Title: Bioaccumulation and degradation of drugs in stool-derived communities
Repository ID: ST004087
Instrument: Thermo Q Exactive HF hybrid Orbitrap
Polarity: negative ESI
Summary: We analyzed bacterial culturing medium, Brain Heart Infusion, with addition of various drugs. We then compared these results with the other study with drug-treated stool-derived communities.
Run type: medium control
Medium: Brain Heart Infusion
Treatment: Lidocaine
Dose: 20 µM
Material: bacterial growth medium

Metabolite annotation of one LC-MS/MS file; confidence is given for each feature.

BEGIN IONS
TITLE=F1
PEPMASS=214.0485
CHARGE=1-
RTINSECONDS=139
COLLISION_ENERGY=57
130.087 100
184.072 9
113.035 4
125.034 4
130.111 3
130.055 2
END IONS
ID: Unknown.

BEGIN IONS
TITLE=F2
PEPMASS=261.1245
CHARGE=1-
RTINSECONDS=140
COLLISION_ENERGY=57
261.125 100 precursor
113.071 33 C5H9N2O-
147.045 9 C9H7O2-
114.055 6 C5H8NO2-
52.982 5
END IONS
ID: The ion is C14H17N2O3-. Class: Carboxylic acids and derivatives.

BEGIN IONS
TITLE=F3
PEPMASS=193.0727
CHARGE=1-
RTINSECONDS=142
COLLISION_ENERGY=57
113.035 100 C4H5N2O2- (loss of C4H4N2)
193.073 70 precursor
93.045 30 C5H5N2-
67.029 29 C3H3N2-
99.019 14 C3H3N2O2- (loss of C5H6N2)
110.011 12
111.019 12 C4H3N2O2- (loss of C4H6N2)
125.035 9 C5H5N2O2- (loss of C3H4N2)
150.067 7 C7H8N3O- (loss of HNCO)
83.024 7 C3H3N2O-
END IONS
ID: The ion is C8H9N4O2-. Class: Carboxylic acids and derivatives.

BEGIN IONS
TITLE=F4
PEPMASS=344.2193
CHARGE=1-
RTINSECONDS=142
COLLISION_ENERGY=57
300.193 100 C14H26N3O4- (loss of C2H4O)
344.220 43 precursor
143.118 27 C7H15N2O-
74.024 24 C2H4NO2-
129.102 20 C6H13N2O-
130.086 15 C6H12NO2-
225.160 12 C12H21N2O2-
256.203 12
100.121 10
131.174 9
END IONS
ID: Likely formula C16H31N3O5 ([M-H]-, ion C16H30N3O5-).
Structure candidates for C16H31N3O5 [M-H]-, most likely first: 8% Ile-Ile-Thr, CCC(C)C(N)C(=O)NC(C(=O)NC(C(=O)O)C(C)O)C(C)CC | 5% Ile-Leu-Thr, CCC(C)C(N)C(=O)NC(CC(C)C)C(=O)NC(C(=O)O)C(C)O | 5% Leu-Leu-Thr, CC(C)CC(N)C(=O)NC(CC(C)C)C(=O)NC(C(=O)O)C(C)O | 5% Leu-Ile-Thr, CCC(C)C(NC(=O)C(N)CC(C)C)C(=O)NC(C(=O)O)C(C)O | 77% not listed

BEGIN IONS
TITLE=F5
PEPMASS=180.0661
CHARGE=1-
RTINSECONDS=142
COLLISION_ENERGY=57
119.049 100 C8H7O- (loss of CH3NO2)
180.066 90 precursor
136.076 85 C8H10NO- (loss of CO2)
107.049 43 C7H7O- (loss of C2H3NO2)
106.042 6
93.034 4 C6H5O- (loss of C3H5NO2)
134.060 4
117.034 3
162.056 3
119.071 3
END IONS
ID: Likely formula C9H11NO3 ([M-H]-, ion C9H10NO3-).

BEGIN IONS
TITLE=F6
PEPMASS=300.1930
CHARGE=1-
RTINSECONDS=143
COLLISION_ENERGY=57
300.193 100 precursor
88.040 30 C3H6NO2-
130.087 12 C6H12NO2-
143.118 8 C7H15N2O-
256.204 7
74.024 7 C2H4NO2-
157.134 6 C8H17N2O-
116.071 5 C5H10NO2-
115.087 4 C5H11N2O-
211.143 3 C11H19N2O2- (loss of C3H7NO2)
END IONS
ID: Likely formula C14H27N3O4 ([M-H]-, ion C14H26N3O4-).
Structure candidates for C14H27N3O4 [M-H]-, most likely first: 9% Leu-Val-Ala, CC(C)CC(N)C(=O)NC(C(=O)NC(C)C(=O)O)C(C)C | 3% Ile-Val-Ala, CCC(C)C(N)C(=O)NC(C(=O)NC(C)C(=O)O)C(C)C | 88% not listed

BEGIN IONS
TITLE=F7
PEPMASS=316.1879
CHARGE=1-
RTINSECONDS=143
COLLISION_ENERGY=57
316.188 100 precursor
116.071 38 C5H10NO2-
185.165 37 C10H21N2O-
130.087 14 C6H12NO2-
286.177 10 C13H24N3O4- (loss of CH2O)
242.188 9
199.108 5 C9H15N2O3-
73.040 5 C2H5N2O-
169.098 4 C8H13N2O2-
140.071 3 C7H10NO2-
END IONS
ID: Likely formula C14H27N3O5 ([M-H]-, ion C14H26N3O5-).
Structure candidates for C14H27N3O5 [M-H]-, most likely first: 17% Ser-Ile-Val, CCC(C)C(NC(=O)C(N)CO)C(=O)NC(C(=O)O)C(C)C | 16% Ser-Leu-Val, CC(C)CC(NC(=O)C(N)CO)C(=O)NC(C(=O)O)C(C)C | 67% not listed

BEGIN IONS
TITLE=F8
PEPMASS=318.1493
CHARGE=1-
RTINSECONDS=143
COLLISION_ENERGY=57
318.150 100 precursor
74.024 53 C2H4NO2-
282.084 14
243.117 13 C11H19N2O2S- (loss of C2H5NO2)
150.041 12
143.118 11 C7H15N2O-
226.156 7
274.159 5 C12H24N3O2S- (loss of CO2)
55.055 4 C4H7-
61.908 3
END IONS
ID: Likely formula C13H25N3O4S ([M-H]-, ion C13H24N3O4S-).
Structure candidates for C13H25N3O4S [M-H]-, most likely first: 17% Met-Ile-Gly, CCC(C)C(NC(=O)C(N)CCSC)C(=O)NCC(=O)O | 16% Met-Leu-Gly, CSCCC(N)C(=O)NC(CC(C)C)C(=O)NCC(=O)O | 67% not listed

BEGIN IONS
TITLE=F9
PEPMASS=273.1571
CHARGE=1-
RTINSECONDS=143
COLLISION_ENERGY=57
243.146 100 C10H19N4O3- (loss of CH2O)
186.124 33 C8H16N3O2- (loss of C3H5NO2)
273.158 27 precursor
73.040 20 C2H5N2O-
225.136 14 C10H17N4O2- (loss of CH4O2)
168.114 11 C8H14N3O-
229.097 7
255.145 7 C11H19N4O3- (loss of H2O)
169.097 5 C8H13N2O2-
92.050 5 C6H6N-
END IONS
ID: Likely formula C11H22N4O4 ([M-H]-, ion C11H21N4O4-). Class: Carboxylic acids and derivatives.
Structure candidates for C11H22N4O4 [M-H]-, most likely first: 23% CC(C)CC(NC(=O)C(N)CO)C(=O)NCC(N)=O | 3% CCC(C)C(NC(=O)C(N)CO)C(=O)NCC(N)=O (in silico) | 74% not listed

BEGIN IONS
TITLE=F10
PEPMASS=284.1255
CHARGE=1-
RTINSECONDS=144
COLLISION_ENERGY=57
284.126 100 precursor
74.024 34 C2H4NO2-
209.094 25 C10H13N2O3- (loss of C2H5NO2)
240.135 13 C11H18N3O3- (loss of CO2)
141.067 13 C6H9N2O2-
129.103 10 C6H13N2O-
151.025 10
150.041 9
80.965 9
139.088 7 C7H11N2O-
END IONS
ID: Likely formula C12H19N3O5 ([M-H]-, ion C12H18N3O5-).
Structure candidates for C12H19N3O5 [M-H]-, most likely first: 20% CC(C)C(NC(=O)C1CCC(=O)N1)C(=O)NCC(=O)O (in silico) | 80% not listed

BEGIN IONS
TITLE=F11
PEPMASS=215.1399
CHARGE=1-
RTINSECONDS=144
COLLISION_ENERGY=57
215.140 100 precursor
171.150 27 C9H19N2O- (loss of CO2)
116.071 21 C5H10NO2- (loss of C5H9NO)
171.076 3 C7H11N2O3- (loss of C3H8)
74.024 3 C2H4NO2-
115.087 3 C5H11N2O-
114.091 2 C6H12NO-
98.060 2 C5H8NO-
71.013 2 C3H3O2-
89.024 1 C3H5O3-
END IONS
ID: The ion is C10H19N2O3-. Class: Carboxylic acids and derivatives.

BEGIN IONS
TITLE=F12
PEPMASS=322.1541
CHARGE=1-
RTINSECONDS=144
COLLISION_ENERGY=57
286.177 100 C13H24N3O4- (loss of HCl)
129.103 23 C6H13N2O-
116.071 20 C5H10NO2-
145.922 13
281.115 12
225.212 11
50.953 10
86.974 9 C2ClN2-
END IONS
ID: Likely formula C13H25N3O4 ([M+Cl]-, ion C13H25ClN3O4-).
Structure candidates for C13H25N3O4 [M+Cl]-, most likely first: 11% Ile-Gly-Val, CCC(C)C(N)C(=O)NCC(=O)NC(C(=O)O)C(C)C | 10% Leu-Gly-Val, CC(C)CC(N)C(=O)NCC(=O)NC(C(=O)O)C(C)C | 79% not listed

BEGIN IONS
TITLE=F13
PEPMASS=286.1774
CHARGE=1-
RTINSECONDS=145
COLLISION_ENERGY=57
286.177 100 precursor
129.103 31 C6H13N2O-
116.071 26 C5H10NO2-
242.188 13 C12H24N3O2- (loss of CO2)
169.097 9 C8H13N2O2-
139.087 3 C7H11N2O-
141.102 3 C7H13N2O-
143.118 2 C7H15N2O-
73.040 1
173.094 1
END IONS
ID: The ion is C13H24N3O4-. Class: Polypeptides. Possibly formed in the source.

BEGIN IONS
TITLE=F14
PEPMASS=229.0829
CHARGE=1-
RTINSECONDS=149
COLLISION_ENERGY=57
185.056 100 C7H9N2O4- (loss of C2H4O)
141.066 26 C6H9N2O2- (loss of C3H4O3)
125.035 17 C5H5N2O2-
83.024 11 C3H3N2O-
71.013 8 C3H3O2-
229.082 8 precursor
113.035 7 C4H5N2O2-
110.011 4
98.060 4 C5H8NO-
99.019 4 C3H3N2O2-
END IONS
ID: Likely formula C9H14N2O5 ([M-H]-, ion C9H13N2O5-).
Structure candidates for C9H14N2O5 [M-H]-, most likely first: 22% CC(O)C1NC(=O)C(CCC(=O)O)NC1=O (in silico) | 78% not listed

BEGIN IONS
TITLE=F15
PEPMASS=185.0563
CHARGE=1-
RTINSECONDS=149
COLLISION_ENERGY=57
141.066 100 C6H9N2O2- (loss of CO2)
185.056 76 precursor
125.035 13 C5H5N2O2- (loss of C2H4O2)
97.040 11 C4H5N2O- (loss of C3H4O3)
83.024 9 C3H3N2O-
70.029 7 C3H4NO-
96.044 7 C5H6NO- (loss of C2H3NO3)
123.056 6 C6H7N2O- (loss of CH2O3)
71.013 6 C3H3O2-
113.035 5 C4H5N2O2- (loss of C3H4O2)
END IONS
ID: The ion is C7H9N2O4-. Class: Carboxylic acids and derivatives.

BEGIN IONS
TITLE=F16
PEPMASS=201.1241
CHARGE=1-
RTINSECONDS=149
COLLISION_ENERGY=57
201.124 100 precursor
157.134 28 C8H17N2O- (loss of CO2)
130.087 13 C6H12NO2- (loss of C3H5NO)
88.040 13
87.055 5 C3H7N2O-
140.107 3 C8H14NO- (loss of CH3NO2)
82.065 2
72.045 1
70.029 1 C3H4NO-
133.003 1
END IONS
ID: [M-H]- of Ala-Leu (C9H18N2O3); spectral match. C(C)(N)C(=O)NC(CC(C)C)C(=O)O Alternative with the same formula: Ala-Ile (CCC(C)C(NC(=O)C(C)N)C(=O)O).

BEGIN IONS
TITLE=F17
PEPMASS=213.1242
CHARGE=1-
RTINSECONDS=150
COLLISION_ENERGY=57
213.124 100 precursor
114.055 12 C5H8NO2- (loss of C5H9NO)
169.134 11 C9H17N2O- (loss of CO2)
116.071 8 C5H10NO2- (loss of C5H7NO)
END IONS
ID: Likely formula C10H18N2O3 ([M-H]-, ion C10H17N2O3-). Class: Carboxylic acids and derivatives.
Structure candidates for C10H18N2O3 [M-H]-, most likely first: 13% Valylproline, CC(C)C(N)C(=O)N1CCCC1C(=O)O | 9% H-Pro-Val-OH, CC(C)C(NC(=O)C1CCCN1)C(=O)O | 78% not listed

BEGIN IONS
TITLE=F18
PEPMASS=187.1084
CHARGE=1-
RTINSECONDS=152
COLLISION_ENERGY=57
187.108 100 precursor
143.118 45 C7H15N2O- (loss of CO2)
130.087 16 C6H12NO2- (loss of C2H3NO)
74.024 11 C2H4NO2-
88.039 9 C3H6NO2- (loss of C5H9NO)
119.034 8
73.040 7 C2H5N2O-
116.071 5 C5H10NO2- (loss of C3H5NO)
126.092 5 C7H12NO- (loss of CH3NO2)
85.040 2 C3H5N2O-
END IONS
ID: Likely formula C8H16N2O3 ([M-H]-, ion C8H15N2O3-). Class: Carboxylic acids and derivatives.
Structure candidates for C8H16N2O3 [M-H]-, most likely first: 45% Gly-Leu, CC(C)CC(NC(=O)CN)C(=O)O | 9% Ala-Val, CC(N)C(=O)NC(C(=O)O)C(C)C | 6% Gly-Ile, CCC(C)C(NC(=O)CN)C(=O)O | 40% not listed

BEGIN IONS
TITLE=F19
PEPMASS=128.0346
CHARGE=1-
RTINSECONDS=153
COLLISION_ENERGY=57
128.035 100 precursor
82.029 3 C4H4NO- (loss of CH2O2)
84.006 2
END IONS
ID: The ion is C5H6NO3-. Possibly formed in the source.

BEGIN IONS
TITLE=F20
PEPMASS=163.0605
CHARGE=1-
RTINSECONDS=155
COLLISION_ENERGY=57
163.061 100 precursor
119.034 96 C4H7O4- (loss of C2H4O)
101.023 16 C4H5O3- (loss of C2H6O2)
87.044 14 C4H7O2- (loss of C2H4O3)
99.008 11 C4H3O3- (loss of C2H8O2)
73.028 8 C3H5O2- (loss of C3H6O3)
71.013 8 C3H3O2- (loss of C3H8O3)
117.055 6 C5H9O3- (loss of CH2O2)
55.018 3
159.141 3
END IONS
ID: Best ion formula, uncertain: C6H11O5-.

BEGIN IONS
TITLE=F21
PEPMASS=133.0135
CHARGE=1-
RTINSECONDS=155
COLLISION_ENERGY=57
115.003 100 C4H3O4- (loss of H2O)
71.013 65 C3H3O2- (loss of CH2O3)
133.013 28 precursor
72.992 17 C2HO3- (loss of C2H4O2)
115.920 13
89.024 9 C3H5O3- (loss of CO2)
115.027 2
99.925 2
87.008 2 C3H3O3- (loss of CH2O2)
114.982 2
END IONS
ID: [M-H]- of Malic acid (C4H6O5); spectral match. O=C(O)CC(O)C(=O)O. Belongs to Organic acids and derivatives / Hydroxy acids and derivatives.

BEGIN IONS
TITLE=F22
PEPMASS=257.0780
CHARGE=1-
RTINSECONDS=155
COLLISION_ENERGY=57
128.035 100 C5H6NO3-
257.078 72 precursor
239.067 66 C10H11N2O5- (loss of H2O)
82.029 21 C4H4NO-
127.051 15 C5H7N2O2-
213.088 13 C9H13N2O4- (loss of CO2)
169.098 13 C8H13N2O2- (loss of C2O4)
84.044 10 C4H6NO-
113.071 8 C5H9N2O-
195.077 5 C9H11N2O3- (loss of CH2O3)
END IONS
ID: The ion is C10H13N2O6-. Class: Carboxylic acids and derivatives.

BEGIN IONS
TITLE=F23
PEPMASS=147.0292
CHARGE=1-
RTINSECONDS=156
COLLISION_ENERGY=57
87.008 100 C3H3O3- (loss of C2H4O2)
85.029 66 C4H5O2- (loss of CH2O3)
147.029 59 precursor
129.019 46 C5H5O4- (loss of H2O)
57.033 28 C3H5O- (loss of C2H2O4)
103.039 18 C4H7O3- (loss of CO2)
75.008 18 C2H3O3- (loss of C3H4O2)
106.072 14
75.082 14
END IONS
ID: The ion is C5H7O5-.

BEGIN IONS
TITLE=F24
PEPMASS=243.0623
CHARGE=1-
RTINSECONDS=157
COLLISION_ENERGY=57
243.062 100 precursor
127.051 88 C5H7N2O2-
128.035 48 C5H6NO3-
115.003 33 C4H3O4-
199.072 20 C8H11N2O4- (loss of CO2)
71.013 18 C3H3O2-
109.040 16 C5H5N2O-
82.029 12 C4H4NO-
155.082 11 C7H11N2O2- (loss of C2O4)
225.052 8 C9H9N2O5- (loss of H2O)
END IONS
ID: The ion is C9H11N2O6-. Class: Peptidomimetics.

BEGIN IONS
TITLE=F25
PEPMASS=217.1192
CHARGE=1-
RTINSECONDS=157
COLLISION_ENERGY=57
187.108 100 C8H15N2O3- (loss of CH2O)
217.119 94 precursor
155.118 30 C8H15N2O- (loss of CH2O3)
143.118 23 C7H15N2O- (loss of C2H2O3)
74.024 19 C2H4NO2-
173.093 12 C7H13N2O3- (loss of C2H4O)
169.097 11 C8H13N2O2- (loss of CH4O2)
111.008 6 C5H3O3-
116.071 5 C5H10NO2-
141.103 5 C7H13N2O- (loss of C2H4O3)
END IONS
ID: Likely formula C9H18N2O4 ([M-H]-, ion C9H17N2O4-). Class: Carboxylic acids and derivatives.
Structure candidates for C9H18N2O4 [M-H]-, most likely first: 16% Leu-Ser, CC(C)CC(N)C(=O)NC(CO)C(=O)O | 11% isoleucylserine, CCC(C)C(N)C(=O)NC(CO)C(=O)O | 73% not listed

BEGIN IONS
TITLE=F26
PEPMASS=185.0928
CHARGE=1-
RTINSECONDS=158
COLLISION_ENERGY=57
185.093 100 precursor
141.066 77 C6H9N2O2- (loss of C2H4O)
88.040 28 C3H6NO2- (loss of C5H7NO)
82.029 25 C4H4NO-
85.040 25 C3H5N2O-
113.071 16 C5H9N2O- (loss of C3H4O2)
141.102 11 C7H13N2O- (loss of CO2)
84.044 8 C4H6NO-
113.034 8 C4H5N2O2- (loss of C4H8O)
70.029 7 C3H4NO-
END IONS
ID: Likely formula C8H14N2O3 ([M-H]-, ion C8H13N2O3-). Class: Carboxylic acids and derivatives.
Structure candidates for C8H14N2O3 [M-H]-, most likely first: 40% H-pro-ala-oh, CC(NC(=O)C1CCCN1)C(=O)O | 60% not listed

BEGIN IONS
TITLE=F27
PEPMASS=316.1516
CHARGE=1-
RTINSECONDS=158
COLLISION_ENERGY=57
316.151 100 precursor
128.034 41 C5H6NO3-
298.140 28 C13H20N3O5- (loss of H2O)
102.055 21 C4H8NO2-
130.087 21 C6H12NO2-
281.115 18 C13H17N2O5- (loss of H2O + NH3)
187.108 16 C8H15N2O3-
88.039 9 C3H6NO2-
185.057 8 C7H9N2O4-
171.150 8 C9H19N2O-
END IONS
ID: Likely formula C13H23N3O6 ([M-H]-, ion C13H22N3O6-).
Structure candidates for C13H23N3O6 [M-H]-, most likely first: 4% Leu-Gly-Glu, CC(C)CC(N)C(=O)NCC(=O)NC(CCC(=O)O)C(=O)O | 4% Gly-Ile-Glu, CCC(C)C(NC(=O)CN)C(=O)NC(CCC(=O)O)C(=O)O | 3% Gly-Leu-Glu, CC(C)CC(NC(=O)CN)C(=O)NC(CCC(=O)O)C(=O)O | 89% not listed

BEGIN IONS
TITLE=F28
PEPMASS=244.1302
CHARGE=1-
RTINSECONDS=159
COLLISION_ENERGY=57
244.130 100 precursor
226.120 61 C10H16N3O3- (loss of H2O)
129.102 61 C6H13N2O-
114.019 34 C4H4NO3-
96.008 27 C4H2NO2-
70.029 13 C3H4NO-
58.029 10 C2H4NO-
200.140 8 C9H18N3O2- (loss of CO2)
155.119 7 C8H15N2O- (loss of C2H3NO3)
74.024 5 C2H4NO2-
END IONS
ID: The ion is C10H18N3O4-.

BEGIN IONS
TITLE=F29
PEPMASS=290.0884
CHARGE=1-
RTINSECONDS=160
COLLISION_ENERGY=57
128.035 100 C5H6NO3-
200.056 46 C8H10NO5- (loss of C3H6O3)
290.088 20 precursor
170.045 7 C7H8NO4-
272.077 4 C11H14NO7- (loss of H2O)
230.067 4
254.067 3
101.024 3
84.045 3
168.066 2
END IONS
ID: Likely formula C11H17NO8 ([M-H]-, ion C11H16NO8-). Class: Carboxylic acids and derivatives.
Structure candidates for C11H17NO8 [M-H]-, most likely first: 30% N-Fructosyl pyroglutamate, O=C(O)C1CCC(=O)N1CC1(O)OC(CO)C(O)C1O | 17% O=C(O)C1CCC(=O)N1CC1(O)OCC(O)C(O)C1O | 5% O=C(CN1C(=O)CCC1C(=O)O)C(O)C(O)C(O)CO | 48% not listed

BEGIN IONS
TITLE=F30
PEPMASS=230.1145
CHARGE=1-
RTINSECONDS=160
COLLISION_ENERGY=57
230.115 100 precursor
87.008 88 C3H3O3-
116.071 83 C5H10NO2-
113.035 27 C4H5N2O2-
213.087 24 C9H13N2O4- (loss of NH3)
98.024 22 C4H4NO2-
129.103 18 C6H13N2O-
127.087 17 C6H11N2O-
74.024 17 C2H4NO2-
58.029 10 C2H4NO-
END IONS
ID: The ion is C9H16N3O4-. Class: Carboxylic acids and derivatives.

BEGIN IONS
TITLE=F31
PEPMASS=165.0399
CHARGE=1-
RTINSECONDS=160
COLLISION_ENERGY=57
75.008 100 C2H3O3- (loss of C3H6O3)
165.040 82 precursor
147.029 14 C5H7O5- (loss of H2O)
59.013 13 C2H3O2-
72.992 9 C2HO3- (loss of C3H8O3)
129.018 8 C5H5O4- (loss of 2 H2O)
71.013 5 C3H3O2- (loss of C2H6O4)
87.008 3
89.024 3
85.028 2
END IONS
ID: The ion is C5H9O6-. Class: Organooxygen compounds.

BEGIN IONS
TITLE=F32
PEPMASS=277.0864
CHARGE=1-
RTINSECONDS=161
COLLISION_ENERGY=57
277.086 100 precursor
148.043 45 C5H10NO2S-
259.076 43 C10H15N2O4S- (loss of H2O)
128.035 28 C5H6NO3-
233.097 19 C9H17N2O3S- (loss of CO2)
102.055 12 C4H8NO2-
269.909 5
84.045 5 C4H6NO-
76.033 4
113.925 4
END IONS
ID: The ion is C10H17N2O5S-. Class: Carboxylic acids and derivatives.

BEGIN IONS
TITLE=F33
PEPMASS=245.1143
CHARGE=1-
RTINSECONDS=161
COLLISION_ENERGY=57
116.071 100 C5H10NO2-
245.113 80 precursor
227.103 38 C10H15N2O4- (loss of H2O)
183.113 16 C9H15N2O2- (loss of CH2O3)
130.086 12
128.035 11 C5H6NO3-
157.134 10 C8H17N2O- (loss of C2O4)
227.124 8
129.103 6
201.124 5 C9H17N2O3- (loss of CO2)
END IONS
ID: Level 3: C10H18N2O5 | [M-H]- | Val-Glu or isomer | CC(C)C(N)C(=O)NC(CCC(=O)O)C(=O)O

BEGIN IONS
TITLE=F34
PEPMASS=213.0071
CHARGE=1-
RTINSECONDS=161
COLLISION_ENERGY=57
213.007 100 precursor
80.964 89 HO3S-
101.023 24 C4H5O3-
131.034 23 C5H7O4- (loss of H2O3S)
79.956 7
98.102 3
END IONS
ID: The ion is C5H9O7S-.

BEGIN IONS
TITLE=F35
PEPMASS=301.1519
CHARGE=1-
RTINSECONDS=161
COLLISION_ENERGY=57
301.152 100 precursor
186.124 56 C8H16N3O2-
114.019 44 C4H4NO3-
96.008 34 C4H2NO2-
131.046 19 C4H7N2O3-
129.103 14 C6H13N2O-
70.029 13 C3H4NO-
283.142 9
73.040 8 C2H5N2O-
113.035 5 C4H5N2O2-
END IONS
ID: The ion is C12H21N4O5-.

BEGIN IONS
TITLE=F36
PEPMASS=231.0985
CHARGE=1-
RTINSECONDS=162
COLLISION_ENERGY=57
231.098 100 precursor
115.087 82 C5H11N2O-
187.108 33 C8H15N2O3- (loss of CO2)
116.071 25 C5H10NO2-
115.003 22 C4H3O4-
88.040 16 C3H6NO2-
71.013 10 C3H3O2-
213.088 8 C9H13N2O4- (loss of H2O)
143.118 6 C7H15N2O- (loss of C2O4)
195.078 2
END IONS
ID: The ion is C9H15N2O5-. Class: Carboxylic acids and derivatives.

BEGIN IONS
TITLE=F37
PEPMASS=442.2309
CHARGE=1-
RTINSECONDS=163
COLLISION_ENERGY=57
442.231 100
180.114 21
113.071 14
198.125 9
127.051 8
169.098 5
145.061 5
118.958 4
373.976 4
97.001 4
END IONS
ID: Unknown.

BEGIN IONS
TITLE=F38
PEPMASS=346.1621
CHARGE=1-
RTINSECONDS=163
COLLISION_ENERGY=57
346.162 100 precursor
128.034 24 C5H6NO3-
186.124 18 C8H16N3O2-
328.148 15 C14H22N3O6- (loss of H2O)
88.039 11 C3H6NO2-
109.016 11
183.113 10 C9H15N2O2-
284.124 10 C12H18N3O5- (loss of C2H6O2)
210.078 9
116.071 9 C5H10NO2-
END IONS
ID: Likely formula C14H25N3O7 ([M-H]-, ion C14H24N3O7-).
